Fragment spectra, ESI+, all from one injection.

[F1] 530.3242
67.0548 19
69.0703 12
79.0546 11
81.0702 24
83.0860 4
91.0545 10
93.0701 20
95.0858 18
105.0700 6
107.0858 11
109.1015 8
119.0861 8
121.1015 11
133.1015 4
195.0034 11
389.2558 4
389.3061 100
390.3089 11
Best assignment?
[M+H]+ of LPE 22:4, C27H48NO7P (rule-based lipid annotation). tR 381 s.
Fragment ions: 67.0548 C5H7+; 69.0703 C5H9+; 79.0546 C6H7+; 81.0702 C6H9+; 91.0545 C7H7+; 93.0701 C7H9+; 95.0858 C7H11+; 105.0700 C8H9+; 107.0858 C8H11+; 109.1015 C8H13+; 119.0861 C9H11+; 121.1015 C9H13+; 133.1015 C10H13+; 389.3061 C25H41O3+ loss of C2H8NO4P

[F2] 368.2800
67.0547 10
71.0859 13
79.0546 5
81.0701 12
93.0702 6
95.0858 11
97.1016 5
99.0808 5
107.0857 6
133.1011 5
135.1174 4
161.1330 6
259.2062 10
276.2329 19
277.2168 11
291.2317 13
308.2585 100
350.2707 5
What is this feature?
The ion is C21H38NO4+. Estimated probability 1.00. tR 382 s.
Fragment ions: 67.0547 C5H7+; 71.0859 C5H11+; 79.0546 C6H7+; 81.0701 C6H9+; 93.0702 C7H9+; 95.0858 C7H11+; 97.1016 C7H13+; 99.0808 C6H11O+; 107.0857 C8H11+; 133.1011 C10H13+; 135.1174 C10H15+; 161.1330 C12H17+; 259.2062 C18H27O+ loss of C3H11NO3; 276.2329 C18H30NO+ loss of C3H8O3; 277.2168 C18H29O2+ loss of C3H9NO2; 291.2317 C19H31O2+ loss of C2H7NO2; 308.2585 C19H34NO2+ loss of C2H4O2; 350.2707 C21H36NO3+ loss of H2O

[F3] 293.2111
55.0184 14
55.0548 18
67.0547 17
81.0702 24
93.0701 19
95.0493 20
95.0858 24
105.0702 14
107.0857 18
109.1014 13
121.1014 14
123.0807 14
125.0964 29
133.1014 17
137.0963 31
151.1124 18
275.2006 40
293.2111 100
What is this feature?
The ion is C18H29O3+. Estimated probability 0.99. tR 383 s.
Fragment ions: 55.0184 C3H3O+; 55.0548 C4H7+; 67.0547 C5H7+; 81.0702 C6H9+; 93.0701 C7H9+; 95.0493 C6H7O+ loss of C12H22O2; 95.0858 C7H11+ loss of C11H18O3; 105.0702 C8H9+ loss of C10H20O3; 107.0857 C8H11+ loss of C10H18O3; 109.1014 C8H13+ loss of C10H16O3; 121.1014 C9H13+ loss of C9H16O3; 123.0807 C8H11O+ loss of C10H18O2; 125.0964 C8H13O+ loss of C10H16O2; 133.1014 C10H13+ loss of C8H16O3; 137.0963 C9H13O+ loss of C9H16O2; 151.1124 C10H15O+ loss of C8H14O2; 275.2006 C18H27O2+ loss of H2O; 293.2111 precursor

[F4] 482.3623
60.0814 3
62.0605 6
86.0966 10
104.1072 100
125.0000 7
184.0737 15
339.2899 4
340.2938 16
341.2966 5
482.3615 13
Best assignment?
Lipid LPC O-16:0 (C24H52NO6P, [M+H]+), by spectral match. The spectrum gives chain length, not branching or attachment site. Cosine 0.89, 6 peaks. tR 383 s.
Fragment ions: 60.0814 C3H10N+; 86.0966 C5H12N+; 104.1072 C5H14NO+; 125.0000 C2H6O4P+; 184.0737 C5H15NO4P+; 482.3615 precursor

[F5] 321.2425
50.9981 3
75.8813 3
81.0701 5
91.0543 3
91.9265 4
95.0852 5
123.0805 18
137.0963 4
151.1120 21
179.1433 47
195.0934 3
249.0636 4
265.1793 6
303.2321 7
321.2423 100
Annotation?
The ion is C20H33O3+. Estimated probability 0.99. tR 383 s.
Fragment ions: 81.0701 C6H9+; 91.0543 C7H7+; 95.0852 C7H11+; 123.0805 C8H11O+ loss of C12H22O2; 137.0963 C9H13O+ loss of C11H20O2; 151.1120 C10H15O+ loss of C10H18O2; 179.1433 C12H19O+ loss of C8H14O2; 265.1793 C16H25O3+ loss of C4H8; 303.2321 C20H31O2+ loss of H2O; 321.2423 precursor

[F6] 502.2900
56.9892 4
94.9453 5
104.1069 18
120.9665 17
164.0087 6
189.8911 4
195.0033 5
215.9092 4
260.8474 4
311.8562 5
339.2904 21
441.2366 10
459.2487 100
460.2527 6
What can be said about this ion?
Level 3: C23H46NO7P | [M+Na]+ | LPE 18:1 or isomer. The chain is known only by its carbons and double bonds. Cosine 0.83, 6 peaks. tR 384 s.
Fragment ions: 164.0087 C2H8NNaO4P+; 195.0033 C3H9NaO6P+; 339.2904 C21H39O3+ loss of C2H7NNaO4P; 441.2366 C21H39NaO6P+ loss of C2H7NO; 459.2487 C21H41NaO7P+ loss of C2H5N

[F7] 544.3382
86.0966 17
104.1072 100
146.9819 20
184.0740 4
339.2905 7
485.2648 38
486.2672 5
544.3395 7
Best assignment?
LPC 18:1, C26H52NO7P, [M+Na]+ (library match). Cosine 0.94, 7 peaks. tR 385 s.
Fragment ions: 86.0966 C5H12N+; 104.1072 C5H14NO+; 146.9819 C2H5NaO4P+; 339.2905 C21H39O3+; 485.2648 C23H43NaO7P+ loss of C3H9N; 544.3395 precursor

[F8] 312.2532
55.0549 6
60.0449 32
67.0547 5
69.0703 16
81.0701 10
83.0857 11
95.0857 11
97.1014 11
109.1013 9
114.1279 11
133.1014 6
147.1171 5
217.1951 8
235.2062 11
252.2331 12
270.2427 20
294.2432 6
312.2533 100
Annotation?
The ion is C18H34NO3+. Estimated probability 0.99. tR 386 s.
Fragment ions: 55.0549 C4H7+; 60.0449 C2H6NO+; 67.0547 C5H7+; 69.0703 C5H9+; 81.0701 C6H9+; 83.0857 C6H11+; 95.0857 C7H11+; 97.1014 C7H13+; 109.1013 C8H13+; 114.1279 C7H16N+ loss of C11H18O3; 133.1014 C10H13+ loss of C8H21NO3; 147.1171 C11H15+ loss of C7H19NO3; 217.1951 C16H25+ loss of C2H9NO3; 235.2062 C16H27O+ loss of C2H7NO2; 252.2331 C16H30NO+ loss of C2H4O2; 270.2427 C16H32NO2+ loss of C2H2O; 294.2432 C18H32NO2+ loss of H2O; 312.2533 precursor

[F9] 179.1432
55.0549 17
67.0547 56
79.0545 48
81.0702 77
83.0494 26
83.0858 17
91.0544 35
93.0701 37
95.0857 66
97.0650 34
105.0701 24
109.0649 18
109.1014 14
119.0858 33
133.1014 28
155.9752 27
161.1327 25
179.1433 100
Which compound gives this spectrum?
The ion is C12H19O+. Estimated probability 0.99. tR 387 s.
Fragment ions: 55.0549 C4H7+ loss of C8H12O; 67.0547 C5H7+ loss of C7H12O; 79.0545 C6H7+ loss of C6H12O; 81.0702 C6H9+ loss of C6H10O; 83.0494 C5H7O+ loss of C7H12; 83.0858 C6H11+ loss of C6H8O; 91.0544 C7H7+ loss of C5H12O; 93.0701 C7H9+ loss of C5H10O; 95.0857 C7H11+ loss of C5H8O; 97.0650 C6H9O+ loss of C6H10; 105.0701 C8H9+ loss of C4H10O; 109.0649 C7H9O+ loss of C5H10; 109.1014 C8H13+ loss of C4H6O; 119.0858 C9H11+ loss of C3H8O; 133.1014 C10H13+ loss of C2H6O; 161.1327 C12H17+ loss of H2O; 179.1433 precursor

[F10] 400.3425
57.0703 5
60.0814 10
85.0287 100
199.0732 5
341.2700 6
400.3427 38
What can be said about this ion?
The ion is C23H46NO4+. Class: Fatty Acyls. Estimated probability 1.00. tR 389 s.
Fragment ions: 57.0703 C4H9+; 60.0814 C3H10N+; 85.0287 C4H5O2+; 341.2700 C20H37O4+ loss of C3H9N; 400.3427 precursor

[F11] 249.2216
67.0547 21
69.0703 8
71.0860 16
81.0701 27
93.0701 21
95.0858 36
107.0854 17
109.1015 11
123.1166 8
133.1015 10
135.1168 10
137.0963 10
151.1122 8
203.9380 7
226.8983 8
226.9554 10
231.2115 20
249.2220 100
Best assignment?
The ion is C17H29O+. Estimated probability 1.00. tR 390 s.
Fragment ions: 67.0547 C5H7+ loss of C12H22O; 69.0703 C5H9+ loss of C12H20O; 71.0860 C5H11+ loss of C12H18O; 81.0701 C6H9+ loss of C11H20O; 93.0701 C7H9+ loss of C10H20O; 95.0858 C7H11+ loss of C10H18O; 107.0854 C8H11+ loss of C9H18O; 109.1015 C8H13+ loss of C9H16O; 123.1166 C9H15+ loss of C8H14O; 133.1015 C10H13+ loss of C7H16O; 135.1168 C10H15+ loss of C7H14O; 137.0963 C9H13O+ loss of C8H16; 151.1122 C10H15O+ loss of C7H14; 231.2115 C17H27+ loss of H2O; 249.2220 precursor

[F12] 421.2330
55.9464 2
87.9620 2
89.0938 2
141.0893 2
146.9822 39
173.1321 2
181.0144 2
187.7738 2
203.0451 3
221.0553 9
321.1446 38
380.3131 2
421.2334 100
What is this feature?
Likely formula C18H39O7P ([M+Na]+, ion C18H39NaO7P+). Estimated probability 0.99. tR 391 s.
Chance of each structure for C18H39O7P [M+Na]+: Tri(butoxyethyl)phosphate, CCCCOCCOP(=O)(OCCOCCCC)OCCOCCCC (0.17); other (0.83)
Fragment ions: 141.0893 C6H14NaO2+; 146.9822 C2H5NaO4P+; 173.1321 C13H17+; 203.0451 C6H13NaO4P+; 221.0553 C6H15NaO5P+; 321.1446 C12H27NaO6P+ loss of C6H12O; 421.2334 precursor

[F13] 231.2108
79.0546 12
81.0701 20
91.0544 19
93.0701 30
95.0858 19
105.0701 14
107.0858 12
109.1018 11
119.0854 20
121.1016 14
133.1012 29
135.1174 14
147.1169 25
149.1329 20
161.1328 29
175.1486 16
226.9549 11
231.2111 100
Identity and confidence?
The ion is C17H27+. Estimated probability 1.00. tR 392 s.
Fragment ions: 79.0546 C6H7+ loss of C11H20; 81.0701 C6H9+ loss of C11H18; 91.0544 C7H7+ loss of C10H20; 93.0701 C7H9+ loss of C10H18; 95.0858 C7H11+ loss of C10H16; 105.0701 C8H9+ loss of C9H18; 107.0858 C8H11+ loss of C9H16; 109.1018 C8H13+ loss of C9H14; 119.0854 C9H11+ loss of C8H16; 121.1016 C9H13+ loss of C8H14; 133.1012 C10H13+ loss of C7H14; 135.1174 C10H15+ loss of C7H12; 147.1169 C11H15+ loss of C6H12; 149.1329 C11H17+ loss of C6H10; 161.1328 C12H17+ loss of C5H10; 175.1486 C13H19+ loss of C4H8; 231.2111 precursor

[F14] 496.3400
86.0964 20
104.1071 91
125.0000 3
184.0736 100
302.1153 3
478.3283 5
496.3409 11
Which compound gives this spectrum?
Fragments are those of a lysophosphatidylcholine. Mass fits LPC 16:0, C24H50NO7P, as [M+H]+. The spectrum gives chain length, not branching or attachment site. tR 396 s.
Fragment ions: 86.0964 C5H12N+; 104.1071 C5H14NO+; 184.0736 C5H15NO4P+; 478.3283 C24H49NO6P+ loss of H2O; 496.3409 precursor

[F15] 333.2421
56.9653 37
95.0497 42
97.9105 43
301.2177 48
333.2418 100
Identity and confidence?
The ion is C21H33O3+. Estimated probability 0.91. tR 397 s.
Chance of each structure for C21H32O3 [M+H]+: CCCCCC=CCC1C=CC(=O)C1C=CCCCCC(=O)OC (0.12); COC(=O)C1CCC2C3CCC4CC(=O)CCC4(C)C3CCC12C (0.03); other (0.85)
Fragment ions: 95.0497 C6H7O+; 301.2177 C20H29O2+ loss of CH4O; 333.2418 precursor

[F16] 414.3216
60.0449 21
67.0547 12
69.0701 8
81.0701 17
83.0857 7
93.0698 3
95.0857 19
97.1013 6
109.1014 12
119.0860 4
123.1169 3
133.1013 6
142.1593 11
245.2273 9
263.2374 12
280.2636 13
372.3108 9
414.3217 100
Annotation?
The ion is C23H44NO5+. Estimated probability 0.99. tR 398 s.
Fragment ions: 60.0449 C2H6NO+; 67.0547 C5H7+; 69.0701 C5H9+; 81.0701 C6H9+; 83.0857 C6H11+; 93.0698 C7H9+; 95.0857 C7H11+; 97.1013 C7H13+; 109.1014 C8H13+; 119.0860 C9H11+; 123.1169 C9H15+; 133.1013 C10H13+; 142.1593 C9H20N+; 263.2374 C18H31O+ loss of C5H13NO4; 280.2636 C18H34NO+ loss of C5H10O4; 372.3108 C21H42NO4+ loss of C2H2O; 414.3217 precursor

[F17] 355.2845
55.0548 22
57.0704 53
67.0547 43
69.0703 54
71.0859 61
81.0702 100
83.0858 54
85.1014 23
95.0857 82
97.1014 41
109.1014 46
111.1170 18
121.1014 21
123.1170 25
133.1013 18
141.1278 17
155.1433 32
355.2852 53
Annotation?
The ion is C21H39O4+. Estimated probability 1.00. tR 398 s.
Fragment ions: 55.0548 C4H7+; 57.0704 C4H9+; 67.0547 C5H7+; 69.0703 C5H9+; 71.0859 C5H11+; 81.0702 C6H9+; 83.0858 C6H11+; 85.1014 C6H13+; 95.0857 C7H11+; 97.1014 C7H13+; 109.1014 C8H13+; 111.1170 C8H15+; 121.1014 C9H13+; 123.1170 C9H15+; 133.1013 C10H13+; 141.1278 C9H17O+; 155.1433 C10H19O+; 355.2852 precursor

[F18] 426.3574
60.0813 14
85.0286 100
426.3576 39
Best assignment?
Level 3: CAR 18:1 | C25H47NO4 | [M+H]+. tR 399 s.
Fragment ions: 60.0813 C3H10N+; 85.0286 C4H5O2+; 426.3576 precursor

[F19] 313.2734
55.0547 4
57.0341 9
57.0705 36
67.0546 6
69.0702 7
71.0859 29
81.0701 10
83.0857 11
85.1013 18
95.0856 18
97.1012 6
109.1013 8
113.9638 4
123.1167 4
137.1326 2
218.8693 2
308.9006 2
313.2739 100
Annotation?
The ion is C19H37O3+. Estimated probability 1.00. tR 400 s.
Fragment ions: 55.0547 C4H7+; 57.0341 C3H5O+; 57.0705 C4H9+; 67.0546 C5H7+; 69.0702 C5H9+; 71.0859 C5H11+; 81.0701 C6H9+; 83.0857 C6H11+; 85.1013 C6H13+; 95.0856 C7H11+; 97.1012 C7H13+; 109.1013 C8H13+; 123.1167 C9H15+ loss of C10H22O3; 137.1326 C10H17+ loss of C9H20O3; 313.2739 precursor

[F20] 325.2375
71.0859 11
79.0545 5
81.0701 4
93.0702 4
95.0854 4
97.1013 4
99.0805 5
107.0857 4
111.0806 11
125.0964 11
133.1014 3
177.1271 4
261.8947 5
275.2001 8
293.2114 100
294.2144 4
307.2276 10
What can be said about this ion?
The ion is C19H33O4+. Estimated probability 1.00. tR 406 s.
Fragment ions: 71.0859 C5H11+; 79.0545 C6H7+; 81.0701 C6H9+; 93.0702 C7H9+; 97.1013 C7H13+; 99.0805 C6H11O+; 107.0857 C8H11+; 111.0806 C7H11O+; 125.0964 C8H13O+; 275.2001 C18H27O2+ loss of CH6O2; 293.2114 C18H29O3+ loss of CH4O; 307.2276 C19H31O3+ loss of H2O

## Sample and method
Organism: Mus musculus
Instrument: Q Exactive
Extract: methanol-water (1:1)
Material: esophagus
Method: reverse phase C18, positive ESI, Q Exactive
Dataset: ABX 3D Mouse Plates 1-16
